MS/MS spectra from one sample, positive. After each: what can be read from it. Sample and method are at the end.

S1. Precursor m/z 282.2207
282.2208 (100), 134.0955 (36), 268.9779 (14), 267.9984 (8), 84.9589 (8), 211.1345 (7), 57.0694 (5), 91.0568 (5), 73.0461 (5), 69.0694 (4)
Ion formula C20H28N+; adduct and structure open. Class: Benzene and substituted derivatives. (p = 0.98). tR 1195 s.
Candidates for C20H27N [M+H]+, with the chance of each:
- N-phenyl-4-(2,4,4-trimethylpentan-2-yl)aniline, CC(C)(C)CC(C)(C)c1ccc(Nc2ccccc2)cc1 (0.11)
- DBDPA, CC(C)(C)c1ccc(Nc2ccc(C(C)(C)C)cc2)cc1 (0.04)
- none of these (0.85)
Annotated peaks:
- 57.0694 C4H9+
- 69.0694 C5H9+
- 134.0955 C9H12N+
- 211.1345 C15H17N+•
- 282.2208 C20H28N+ (precursor)

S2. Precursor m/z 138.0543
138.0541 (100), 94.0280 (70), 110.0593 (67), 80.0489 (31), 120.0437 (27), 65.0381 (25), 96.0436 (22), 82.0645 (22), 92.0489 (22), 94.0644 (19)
Ion formula C7H8NO2+; adduct and structure open. (p = 1.00). tR 1195 s.
Annotated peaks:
- 65.0381 C5H5+ (loss of C2H3NO2)
- 80.0489 C5H6N+ (loss of C2H2O2)
- 82.0645 C5H8N+ (loss of C2O2)
- 92.0489 C6H6N+ (loss of CH2O2)
- 94.0280 C5H4NO+ (loss of C2H4O)
- 94.0644 C6H8N+ (loss of CO2)
- 96.0436 C5H6NO+ (loss of C2H2O)
- 110.0593 C6H8NO+ (loss of CO)
- 120.0437 C7H6NO+ (loss of H2O)
- 138.0541 C7H8NO2+ (precursor)

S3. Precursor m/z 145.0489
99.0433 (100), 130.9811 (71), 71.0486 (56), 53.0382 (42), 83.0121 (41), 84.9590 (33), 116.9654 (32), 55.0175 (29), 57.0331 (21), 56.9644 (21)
Ion formula C6H9O4+; adduct and structure open. (p = 1.00). tR 1196 s.
Annotated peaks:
- 53.0382 C4H5+ (loss of C2H4O4)
- 55.0175 C3H3O+ (loss of C3H6O3)
- 57.0331 C3H5O+ (loss of C3H4O3)
- 71.0486 C4H7O+ (loss of C2H2O3)
- 83.0121 C4H3O2+ (loss of C2H6O2)
- 99.0433 C5H7O2+ (loss of CH2O2)

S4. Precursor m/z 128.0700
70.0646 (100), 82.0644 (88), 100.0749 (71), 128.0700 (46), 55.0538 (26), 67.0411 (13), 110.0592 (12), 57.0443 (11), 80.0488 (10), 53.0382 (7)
Ion formula C6H10NO2+; adduct and structure open. (p = 0.99). tR 1196 s.
Annotated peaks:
- 53.0382 C4H5+ (loss of C2H5NO2)
- 55.0538 C4H7+ (loss of C2H3NO2)
- 70.0646 C4H8N+ (loss of C2H2O2)
- 80.0488 C5H6N+ (loss of CH4O2)
- 82.0644 C5H8N+ (loss of CH2O2)
- 100.0749 C5H10NO+ (loss of CO)
- 110.0592 C6H8NO+ (loss of H2O)
- 128.0700 C6H10NO2+ (precursor)

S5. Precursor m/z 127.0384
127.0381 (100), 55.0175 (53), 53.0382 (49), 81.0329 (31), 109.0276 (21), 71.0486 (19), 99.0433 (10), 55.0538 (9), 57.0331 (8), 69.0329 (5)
Ion formula C6H7O3+; adduct and structure open. (p = 0.99). tR 1198 s.
Annotated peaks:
- 53.0382 C4H5+ (loss of C2H2O3)
- 55.0175 C3H3O+ (loss of C3H4O2)
- 55.0538 C4H7+ (loss of C2O3)
- 57.0331 C3H5O+ (loss of C3H2O2)
- 69.0329 C4H5O+ (loss of C2H2O2)
- 71.0486 C4H7O+ (loss of C2O2)
- 81.0329 C5H5O+ (loss of CH2O2)
- 99.0433 C5H7O2+ (loss of CO)
- 109.0276 C6H5O2+ (loss of H2O)
- 127.0381 C6H7O3+ (precursor)

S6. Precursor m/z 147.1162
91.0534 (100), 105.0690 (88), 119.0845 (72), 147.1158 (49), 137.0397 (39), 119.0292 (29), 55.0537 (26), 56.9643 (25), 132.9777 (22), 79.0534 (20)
Ion formula C11H15+; adduct and structure open. May be an in-source fragment. (p = 0.99). tR 1198 s.
Annotated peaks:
- 55.0537 C4H7+ (loss of C7H8)
- 79.0534 C6H7+ (loss of C5H8)
- 91.0534 C7H7+ (loss of C4H8)
- 105.0690 C8H9+ (loss of C3H6)
- 119.0845 C9H11+ (loss of C2H4)
- 147.1158 C11H15+ (precursor)

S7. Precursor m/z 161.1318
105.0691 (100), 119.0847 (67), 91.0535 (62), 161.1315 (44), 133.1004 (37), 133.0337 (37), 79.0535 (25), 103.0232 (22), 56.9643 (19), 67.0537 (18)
Ion formula C12H17+; adduct and structure open. (p = 0.97). tR 1198 s.
Annotated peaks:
- 67.0537 C5H7+ (loss of C7H10)
- 79.0535 C6H7+ (loss of C6H10)
- 91.0535 C7H7+ (loss of C5H10)
- 105.0691 C8H9+ (loss of C4H8)
- 119.0847 C9H11+ (loss of C3H6)
- 133.1004 C10H13+ (loss of C2H4)
- 161.1315 C12H17+ (precursor)

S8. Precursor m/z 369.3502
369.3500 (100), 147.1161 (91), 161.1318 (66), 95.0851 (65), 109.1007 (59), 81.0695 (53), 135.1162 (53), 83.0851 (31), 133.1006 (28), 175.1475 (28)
Ion formula C27H45+; adduct and structure open. (p = 1.00). tR 1199 s.
Annotated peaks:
- 81.0695 C6H9+
- 83.0851 C6H11+
- 95.0851 C7H11+
- 109.1007 C8H13+
- 133.1006 C10H13+
- 135.1162 C10H15+
- 147.1161 C11H15+
- 161.1318 C12H17+
- 175.1475 C13H19+
- 369.3500 C27H45+ (precursor)

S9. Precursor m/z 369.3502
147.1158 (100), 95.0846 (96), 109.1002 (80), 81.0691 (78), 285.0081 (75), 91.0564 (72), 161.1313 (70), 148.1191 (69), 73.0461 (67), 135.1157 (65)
Ion formula C27H45+; adduct and structure open. (p = 0.99). tR 1199 s.
Annotated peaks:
- 81.0691 C6H9+
- 95.0846 C7H11+
- 109.1002 C8H13+
- 135.1157 C10H15+
- 147.1158 C11H15+
- 161.1313 C12H17+

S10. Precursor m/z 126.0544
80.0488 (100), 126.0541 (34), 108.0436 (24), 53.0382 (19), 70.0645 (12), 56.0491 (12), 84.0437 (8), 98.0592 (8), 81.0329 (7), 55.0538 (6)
Ion C6H8NO2+, likely [M+H]+ of C6H7NO2; structure open. (p = 0.77). tR 1199 s.
Candidates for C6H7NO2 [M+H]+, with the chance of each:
- 4-Aminocatechol, Nc1ccc(O)c(O)c1 (0.08)
- 4-iminocyclohexa-1,5-diene-1,3-diol, N=C1C=CC(O)=CC1O (0.04)
- 3-aminobenzene-1,2-diol, Nc1cccc(O)c1O (0.03)
- none of these (0.85)
Annotated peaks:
- 53.0382 C4H5+ (loss of C2H3NO2)
- 55.0538 C4H7+ (loss of C2HNO2)
- 56.0491 C3H6N+ (loss of C3H2O2)
- 70.0645 C4H8N+ (loss of C2O2)
- 80.0488 C5H6N+ (loss of CH2O2)
- 81.0329 C5H5O+ (loss of CH3NO)
- 84.0437 C4H6NO+ (loss of C2H2O)
- 98.0592 C5H8NO+ (loss of CO)
- 108.0436 C6H6NO+ (loss of H2O)
- 126.0541 C6H8NO2+ (precursor)

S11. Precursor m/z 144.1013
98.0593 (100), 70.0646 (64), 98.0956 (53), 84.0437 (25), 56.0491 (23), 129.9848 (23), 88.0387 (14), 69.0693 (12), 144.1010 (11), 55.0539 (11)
Ion formula C7H14NO2+; adduct and structure open. May be an in-source fragment. (p = 0.99). tR 1200 s.
Annotated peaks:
- 55.0539 C4H7+ (loss of C3H7NO2)
- 56.0491 C3H6N+ (loss of C4H8O2)
- 69.0693 C5H9+ (loss of C2H5NO2)
- 70.0646 C4H8N+ (loss of C3H6O2)
- 84.0437 C4H6NO+ (loss of C3H8O)
- 88.0387 C3H6NO2+ (loss of C4H8)
- 98.0593 C5H8NO+ (loss of C2H6O)
- 98.0956 C6H12N+ (loss of CH2O2)
- 144.1010 C7H14NO2+ (precursor)

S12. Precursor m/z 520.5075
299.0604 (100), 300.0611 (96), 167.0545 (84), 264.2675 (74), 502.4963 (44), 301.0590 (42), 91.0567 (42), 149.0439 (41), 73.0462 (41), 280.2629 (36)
ceramide; Cer 18:1;O2/16:0; C34H67NO3; [M+H-H2O]+. Double-bond positions are not determined. tR 1200 s.
Annotated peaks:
- 264.2675 C18H34N+
- 502.4963 C34H64NO+ (loss of H2O)

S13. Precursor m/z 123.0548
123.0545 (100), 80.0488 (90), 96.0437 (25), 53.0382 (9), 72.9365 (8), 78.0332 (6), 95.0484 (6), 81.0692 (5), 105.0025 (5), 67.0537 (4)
[M+H]+, C6H6N2O, NC(=O)c1cccnc1, Nicotinamide [level 2] Could also be Isonicotinamide (NC(=O)c1ccncc1). Class: Organoheterocyclic compounds / Pyridines and derivatives. tR 1201 s.
Annotated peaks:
- 53.0382 C4H5+ (loss of C2H2N2O)
- 78.0332 C5H4N+ (loss of CH3NO)
- 80.0488 C5H6N+ (loss of HNCO)
- 96.0437 C5H6NO+ (loss of HCN)
- 123.0545 C6H7N2O+ (precursor)

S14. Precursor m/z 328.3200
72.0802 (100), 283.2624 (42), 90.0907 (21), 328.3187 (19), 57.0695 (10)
Ion C20H42NO2+, likely [M+H]+ of C20H41NO2; structure open. Class: Fatty Acyls. (p = 0.97). tR 1201 s.
Candidates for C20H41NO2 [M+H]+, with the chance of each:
- 2-(dimethylamino)ethyl hexadecanoate, CCCCCCCCCCCCCCCC(=O)OCCN(C)C (0.16)
- 1-(dimethylamino)ethyl hexadecanoate, CCCCCCCCCCCCCCCC(=O)OC(C)N(C)C (0.09)
- none of these (0.75)
Annotated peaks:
- 57.0695 C4H9+
- 72.0802 C4H10N+
- 90.0907 C4H12NO+
- 328.3187 C20H42NO2+ (precursor)

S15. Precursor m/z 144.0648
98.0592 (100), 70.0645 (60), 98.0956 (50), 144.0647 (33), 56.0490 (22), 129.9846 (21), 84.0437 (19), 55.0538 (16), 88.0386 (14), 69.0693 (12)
Ion formula C6H10NO3+; adduct and structure open. (p = 0.95). tR 1202 s.
Annotated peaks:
- 55.0538 C4H7+ (loss of C2H3NO3)
- 56.0490 C3H6N+ (loss of C3H4O3)
- 69.0693 C5H9+ (loss of CHNO3)
- 70.0645 C4H8N+ (loss of C2H2O3)
- 84.0437 C4H6NO+ (loss of C2H4O2)
- 88.0386 C3H6NO2+ (loss of C3H4O)
- 98.0592 C5H8NO+ (loss of CH2O2)
- 144.0647 C6H10NO3+ (precursor)

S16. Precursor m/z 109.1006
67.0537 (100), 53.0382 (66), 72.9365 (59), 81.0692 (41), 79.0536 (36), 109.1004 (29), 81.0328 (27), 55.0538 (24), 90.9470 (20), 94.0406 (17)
Ion formula C8H13+; adduct and structure open. May be an in-source fragment. (p = 0.99). tR 1202 s.
Annotated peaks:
- 53.0382 C4H5+ (loss of C4H8)
- 55.0538 C4H7+ (loss of C4H6)
- 67.0537 C5H7+ (loss of C3H6)
- 79.0536 C6H7+ (loss of C2H6)
- 81.0692 C6H9+ (loss of C2H4)
- 109.1004 C8H13+ (precursor)

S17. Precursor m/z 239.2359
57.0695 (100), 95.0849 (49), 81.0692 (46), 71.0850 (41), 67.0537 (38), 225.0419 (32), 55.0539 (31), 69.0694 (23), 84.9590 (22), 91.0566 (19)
Ion formula C16H31O+; adduct and structure open. Class: Fatty Acyls. (p = 1.00). tR 1203 s.
Annotated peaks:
- 55.0539 C4H7+
- 57.0695 C4H9+
- 67.0537 C5H7+
- 69.0694 C5H9+
- 71.0850 C5H11+
- 81.0692 C6H9+
- 95.0849 C7H11+

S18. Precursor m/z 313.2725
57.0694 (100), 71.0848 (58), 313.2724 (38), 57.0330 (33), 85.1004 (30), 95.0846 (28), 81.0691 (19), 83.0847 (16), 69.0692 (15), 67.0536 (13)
Ion formula C19H37O3+; adduct and structure open. Class: Glycerolipids. (p = 1.00). tR 1205 s.
Annotated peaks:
- 57.0330 C3H5O+
- 57.0694 C4H9+
- 67.0536 C5H7+
- 69.0692 C5H9+
- 71.0848 C5H11+
- 81.0691 C6H9+
- 83.0847 C6H11+
- 85.1004 C6H13+
- 95.0846 C7H11+
- 313.2724 C19H37O3+ (precursor)

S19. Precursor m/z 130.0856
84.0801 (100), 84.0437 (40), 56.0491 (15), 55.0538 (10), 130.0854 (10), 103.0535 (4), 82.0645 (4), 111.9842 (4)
Ion formula C6H12NO2+; adduct and structure open. (p = 1.00). tR 1205 s.
Annotated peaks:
- 55.0538 C4H7+ (loss of C2H5NO2)
- 56.0491 C3H6N+ (loss of C3H6O2)
- 82.0645 C5H8N+ (loss of CH4O2)
- 84.0437 C4H6NO+ (loss of C2H6O)
- 84.0801 C5H10N+ (loss of CH2O2)
- 130.0854 C6H12NO2+ (precursor)

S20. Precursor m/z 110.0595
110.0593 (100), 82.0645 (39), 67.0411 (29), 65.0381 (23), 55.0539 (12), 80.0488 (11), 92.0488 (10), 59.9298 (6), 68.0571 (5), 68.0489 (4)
Ion formula C6H8NO+; adduct and structure open. May be an in-source fragment. (p = 1.00). tR 1206 s.
Annotated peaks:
- 55.0539 C4H7+ (loss of C2HNO)
- 65.0381 C5H5+ (loss of CH3NO)
- 68.0489 C4H6N+ (loss of C2H2O)
- 80.0488 C5H6N+ (loss of CH2O)
- 82.0645 C5H8N+ (loss of CO)
- 92.0488 C6H6N+ (loss of H2O)
- 110.0593 C6H8NO+ (precursor)

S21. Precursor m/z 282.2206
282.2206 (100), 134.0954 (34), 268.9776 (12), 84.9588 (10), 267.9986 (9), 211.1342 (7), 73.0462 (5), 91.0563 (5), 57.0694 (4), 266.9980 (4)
Ion formula C20H28N+; adduct and structure open. (p = 0.98). tR 1206 s.
Candidates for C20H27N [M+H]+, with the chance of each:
- N-phenyl-4-(2,4,4-trimethylpentan-2-yl)aniline, CC(C)(C)CC(C)(C)c1ccc(Nc2ccccc2)cc1 (0.11)
- DBDPA, CC(C)(C)c1ccc(Nc2ccc(C(C)(C)C)cc2)cc1 (0.04)
- none of these (0.85)
Annotated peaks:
- 57.0694 C4H9+
- 134.0954 C9H12N+
- 211.1342 C15H17N+•
- 282.2206 C20H28N+ (precursor)

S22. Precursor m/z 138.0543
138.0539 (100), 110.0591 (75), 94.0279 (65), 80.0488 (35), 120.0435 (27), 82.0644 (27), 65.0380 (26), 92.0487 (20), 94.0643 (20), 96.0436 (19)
Ion formula C7H8NO2+; adduct and structure open. (p = 1.00). tR 1207 s.
Annotated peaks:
- 65.0380 C5H5+ (loss of C2H3NO2)
- 80.0488 C5H6N+ (loss of C2H2O2)
- 82.0644 C5H8N+ (loss of C2O2)
- 92.0487 C6H6N+ (loss of CH2O2)
- 94.0279 C5H4NO+ (loss of C2H4O)
- 94.0643 C6H8N+ (loss of CO2)
- 96.0436 C5H6NO+ (loss of C2H2O)
- 110.0591 C6H8NO+ (loss of CO)
- 120.0435 C7H6NO+ (loss of H2O)
- 138.0539 C7H8NO2+ (precursor)

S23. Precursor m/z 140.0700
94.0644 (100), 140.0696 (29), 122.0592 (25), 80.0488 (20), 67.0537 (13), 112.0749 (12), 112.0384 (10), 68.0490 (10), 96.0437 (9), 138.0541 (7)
Ion formula C7H10NO2+; adduct and structure open. (p = 1.00). tR 1207 s.
Candidates, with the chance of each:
- deferiprone, Cc1c(O)c(=O)ccn1C as [M+H]+ (0.07)
- 5-(hydroxymethyl)-1-methylpyrrole-2-carbaldehyde, Cn1c(C=O)ccc1CO as [M+H]+ (0.06)
- 1,4-dimethylpyridin-1-ium-2,3-diol, Cc1cc[n+](C)c(O)c1O as [M+H]+ (0.03)
- none of these (0.84)
Annotated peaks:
- 67.0537 C5H7+ (loss of C2H3NO2)
- 68.0490 C4H6N+ (loss of C3H4O2)
- 80.0488 C5H6N+ (loss of C2H4O2)
- 94.0644 C6H8N+ (loss of CH2O2)
- 96.0437 C5H6NO+ (loss of C2H4O)
- 112.0384 C5H6NO2+ (loss of C2H4)
- 112.0749 C6H10NO+ (loss of CO)
- 122.0592 C7H8NO+ (loss of H2O)
- 140.0696 C7H10NO2+ (precursor)

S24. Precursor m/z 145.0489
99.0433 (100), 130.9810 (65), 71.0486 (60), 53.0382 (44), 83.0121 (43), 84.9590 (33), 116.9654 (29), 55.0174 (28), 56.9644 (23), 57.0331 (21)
Ion formula C6H9O4+; adduct and structure open. (p = 1.00). tR 1208 s.
Annotated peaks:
- 53.0382 C4H5+ (loss of C2H4O4)
- 55.0174 C3H3O+ (loss of C3H6O3)
- 57.0331 C3H5O+ (loss of C3H4O3)
- 71.0486 C4H7O+ (loss of C2H2O3)
- 83.0121 C4H3O2+ (loss of C2H6O2)
- 99.0433 C5H7O2+ (loss of CH2O2)

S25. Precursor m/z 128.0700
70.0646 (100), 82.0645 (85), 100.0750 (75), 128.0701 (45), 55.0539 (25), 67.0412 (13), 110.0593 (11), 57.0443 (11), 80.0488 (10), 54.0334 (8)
Ion formula C6H10NO2+; adduct and structure open. (p = 0.99). tR 1208 s.
Annotated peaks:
- 54.0334 C3H4N+ (loss of C3H6O2)
- 55.0539 C4H7+ (loss of C2H3NO2)
- 70.0646 C4H8N+ (loss of C2H2O2)
- 80.0488 C5H6N+ (loss of CH4O2)
- 82.0645 C5H8N+ (loss of CH2O2)
- 100.0750 C5H10NO+ (loss of CO)
- 110.0593 C6H8NO+ (loss of H2O)
- 128.0701 C6H10NO2+ (precursor)

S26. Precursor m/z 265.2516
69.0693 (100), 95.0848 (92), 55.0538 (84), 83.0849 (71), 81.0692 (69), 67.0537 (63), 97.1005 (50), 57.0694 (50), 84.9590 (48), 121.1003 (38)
Ion formula C18H33O+; adduct and structure open. Class: Fatty Acyls. (p = 1.00). tR 1209 s.
Annotated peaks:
- 55.0538 C4H7+
- 57.0694 C4H9+
- 67.0537 C5H7+
- 69.0693 C5H9+
- 81.0692 C6H9+
- 83.0849 C6H11+
- 95.0848 C7H11+
- 97.1005 C7H13+
- 121.1003 C9H13+

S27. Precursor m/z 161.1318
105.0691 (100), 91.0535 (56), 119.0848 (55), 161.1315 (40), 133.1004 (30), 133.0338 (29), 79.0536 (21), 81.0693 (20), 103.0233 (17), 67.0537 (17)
Ion formula C12H17+; adduct and structure open. (p = 0.99). tR 1210 s.
Candidates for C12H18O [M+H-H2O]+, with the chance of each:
- 1-ethenyl-2-methyl-5-prop-1-en-2-ylcyclohex-2-en-1-ol, C=CC1(O)CC(C(=C)C)CC=C1C (0.19)
- none of these (0.81)
Annotated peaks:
- 67.0537 C5H7+ (loss of C7H10)
- 79.0536 C6H7+ (loss of C6H10)
- 81.0693 C6H9+ (loss of C6H8)
- 91.0535 C7H7+ (loss of C5H10)
- 105.0691 C8H9+ (loss of C4H8)
- 119.0848 C9H11+ (loss of C3H6)
- 133.1004 C10H13+ (loss of C2H4)
- 161.1315 C12H17+ (precursor)

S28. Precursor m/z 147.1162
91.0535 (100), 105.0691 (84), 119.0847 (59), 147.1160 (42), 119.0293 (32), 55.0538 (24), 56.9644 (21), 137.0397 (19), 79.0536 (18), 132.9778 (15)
Ion formula C11H15+; adduct and structure open. May be an in-source fragment. (p = 0.99). tR 1210 s.
Annotated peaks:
- 55.0538 C4H7+ (loss of C7H8)
- 79.0536 C6H7+ (loss of C5H8)
- 91.0535 C7H7+ (loss of C4H8)
- 105.0691 C8H9+ (loss of C3H6)
- 119.0847 C9H11+ (loss of C2H4)
- 147.1160 C11H15+ (precursor)

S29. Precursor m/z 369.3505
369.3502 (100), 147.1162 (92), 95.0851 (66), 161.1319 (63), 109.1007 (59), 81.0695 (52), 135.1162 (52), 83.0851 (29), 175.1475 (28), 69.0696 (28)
Ion formula C27H45+; adduct and structure open. Class: Steroids and steroid derivatives. (p = 1.00). tR 1211 s.
Annotated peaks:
- 69.0696 C5H9+
- 81.0695 C6H9+
- 83.0851 C6H11+
- 95.0851 C7H11+
- 109.1007 C8H13+
- 135.1162 C10H15+
- 147.1162 C11H15+
- 161.1319 C12H17+
- 175.1475 C13H19+
- 369.3502 C27H45+ (precursor)

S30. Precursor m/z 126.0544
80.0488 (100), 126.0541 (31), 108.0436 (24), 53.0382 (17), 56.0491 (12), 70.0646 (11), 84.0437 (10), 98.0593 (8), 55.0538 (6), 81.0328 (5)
Ion C6H8NO2+, likely [M+H]+ of C6H7NO2; structure open. (p = 0.77). tR 1211 s.
Candidates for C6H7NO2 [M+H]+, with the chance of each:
- 4-Aminocatechol, Nc1ccc(O)c(O)c1 (0.08)
- 4-iminocyclohexa-1,5-diene-1,3-diol, N=C1C=CC(O)=CC1O (0.04)
- 3-aminobenzene-1,2-diol, Nc1cccc(O)c1O (0.03)
- none of these (0.85)
Annotated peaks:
- 53.0382 C4H5+ (loss of C2H3NO2)
- 55.0538 C4H7+ (loss of C2HNO2)
- 56.0491 C3H6N+ (loss of C3H2O2)
- 70.0646 C4H8N+ (loss of C2O2)
- 80.0488 C5H6N+ (loss of CH2O2)
- 81.0328 C5H5O+ (loss of CH3NO)
- 84.0437 C4H6NO+ (loss of C2H2O)
- 98.0593 C5H8NO+ (loss of CO)
- 108.0436 C6H6NO+ (loss of H2O)
- 126.0541 C6H8NO2+ (precursor)

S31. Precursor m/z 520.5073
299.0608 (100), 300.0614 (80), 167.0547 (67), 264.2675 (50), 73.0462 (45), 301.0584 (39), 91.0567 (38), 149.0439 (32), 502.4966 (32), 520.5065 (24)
Level 3: Cer 18:1;O2/16:0 | C34H67NO3 | [M+H-H2O]+. tR 1212 s.
Annotated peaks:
- 264.2675 C18H34N+
- 520.5065 C34H66NO2+ (precursor)

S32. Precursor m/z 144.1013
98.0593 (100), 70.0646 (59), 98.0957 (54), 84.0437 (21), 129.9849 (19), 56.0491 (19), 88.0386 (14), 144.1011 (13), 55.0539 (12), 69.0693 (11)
Ion formula C7H14NO2+; adduct and structure open. May be an in-source fragment. (p = 0.99). tR 1212 s.
Annotated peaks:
- 55.0539 C4H7+ (loss of C3H7NO2)
- 56.0491 C3H6N+ (loss of C4H8O2)
- 69.0693 C5H9+ (loss of C2H5NO2)
- 70.0646 C4H8N+ (loss of C3H6O2)
- 84.0437 C4H6NO+ (loss of C3H8O)
- 88.0386 C3H6NO2+ (loss of C4H8)
- 98.0593 C5H8NO+ (loss of C2H6O)
- 98.0957 C6H12N+ (loss of CH2O2)
- 144.1011 C7H14NO2+ (precursor)

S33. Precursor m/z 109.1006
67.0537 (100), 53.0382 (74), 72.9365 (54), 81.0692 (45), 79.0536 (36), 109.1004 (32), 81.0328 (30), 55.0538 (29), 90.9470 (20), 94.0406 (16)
Ion formula C8H13+; adduct and structure open. May be an in-source fragment. (p = 0.99). tR 1214 s.
Annotated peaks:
- 53.0382 C4H5+ (loss of C4H8)
- 55.0538 C4H7+ (loss of C4H6)
- 67.0537 C5H7+ (loss of C3H6)
- 79.0536 C6H7+ (loss of C2H6)
- 81.0692 C6H9+ (loss of C2H4)
- 109.1004 C8H13+ (precursor)

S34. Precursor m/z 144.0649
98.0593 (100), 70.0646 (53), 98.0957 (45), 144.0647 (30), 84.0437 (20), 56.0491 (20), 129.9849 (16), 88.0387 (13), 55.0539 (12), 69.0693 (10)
Ion formula C6H10NO3+; adduct and structure open. (p = 0.95). tR 1214 s.
Annotated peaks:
- 55.0539 C4H7+ (loss of C2H3NO3)
- 56.0491 C3H6N+ (loss of C3H4O3)
- 69.0693 C5H9+ (loss of CHNO3)
- 70.0646 C4H8N+ (loss of C2H2O3)
- 84.0437 C4H6NO+ (loss of C2H4O2)
- 88.0387 C3H6NO2+ (loss of C3H4O)
- 98.0593 C5H8NO+ (loss of CH2O2)
- 144.0647 C6H10NO3+ (precursor)

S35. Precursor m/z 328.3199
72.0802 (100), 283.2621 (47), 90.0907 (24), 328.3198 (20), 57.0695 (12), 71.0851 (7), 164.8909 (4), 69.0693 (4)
Ion C20H42NO2+, likely [M+H]+ of C20H41NO2; structure open. Class: Fatty Acyls. (p = 0.96). tR 1214 s.
Candidates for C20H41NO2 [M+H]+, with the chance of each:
- 2-(dimethylamino)ethyl hexadecanoate, CCCCCCCCCCCCCCCC(=O)OCCN(C)C (0.16)
- 1-(dimethylamino)ethyl hexadecanoate, CCCCCCCCCCCCCCCC(=O)OC(C)N(C)C (0.09)
- none of these (0.75)
Annotated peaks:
- 57.0695 C4H9+
- 69.0693 C5H9+
- 71.0851 C5H11+
- 72.0802 C4H10N+
- 90.0907 C4H12NO+
- 283.2621 C18H35O2+ (loss of C2H7N)
- 328.3198 C20H42NO2+ (precursor)

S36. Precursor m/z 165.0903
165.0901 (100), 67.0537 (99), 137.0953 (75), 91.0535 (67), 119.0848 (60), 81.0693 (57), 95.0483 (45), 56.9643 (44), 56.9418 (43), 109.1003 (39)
Ion formula C10H13O2+; adduct and structure open. (p = 1.00). tR 1216 s.
Candidates, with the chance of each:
- CC1=C2CCC(C)C=C2OC1=O as [M+H]+ (0.19)
- 2-(3-oxo-2-propylcyclopenten-1-yl)acetic acid, CCCC1=C(CC(=O)O)CCC1=O as [M+H-H2O]+ (0.04)
- none of these (0.77)
Annotated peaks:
- 67.0537 C5H7+ (loss of C5H6O2)
- 81.0693 C6H9+ (loss of C4H4O2)
- 91.0535 C7H7+ (loss of C3H6O2)
- 95.0483 C6H7O+ (loss of C4H6O)
- 109.1003 C8H13+ (loss of C2O2)
- 119.0848 C9H11+ (loss of CH2O2)
- 137.0953 C9H13O+ (loss of CO)
- 165.0901 C10H13O2+ (precursor)

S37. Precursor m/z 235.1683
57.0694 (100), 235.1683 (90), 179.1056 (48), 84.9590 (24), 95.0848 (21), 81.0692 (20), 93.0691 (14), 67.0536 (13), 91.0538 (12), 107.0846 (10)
Ion formula C15H23O2+; adduct and structure open. (p = 1.00). tR 1216 s.
Annotated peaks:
- 57.0694 C4H9+
- 67.0536 C5H7+
- 81.0692 C6H9+
- 91.0538 C7H7+
- 93.0691 C7H9+
- 95.0848 C7H11+
- 107.0846 C8H11+
- 179.1056 C11H15O2+ (loss of C4H8)
- 235.1683 C15H23O2+ (precursor)

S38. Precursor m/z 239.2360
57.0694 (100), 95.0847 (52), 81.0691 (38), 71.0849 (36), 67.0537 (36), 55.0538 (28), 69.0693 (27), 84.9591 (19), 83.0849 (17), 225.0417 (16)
Ion formula C16H31O+; adduct and structure open. Class: Fatty Acyls. (p = 1.00). tR 1216 s.
Annotated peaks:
- 55.0538 C4H7+
- 57.0694 C4H9+
- 67.0537 C5H7+
- 69.0693 C5H9+
- 71.0849 C5H11+
- 81.0691 C6H9+
- 83.0849 C6H11+
- 95.0847 C7H11+

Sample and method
Sample origin: Homo sapiens
Mass spectrometer: Orbitrap Fusion Lumos
This injection: method: C18 HSS T3, positive mode; material: plasma (NIST RM 8231 suite); group: suite 3 material C; extract: cold ethanol protein precipitation
Data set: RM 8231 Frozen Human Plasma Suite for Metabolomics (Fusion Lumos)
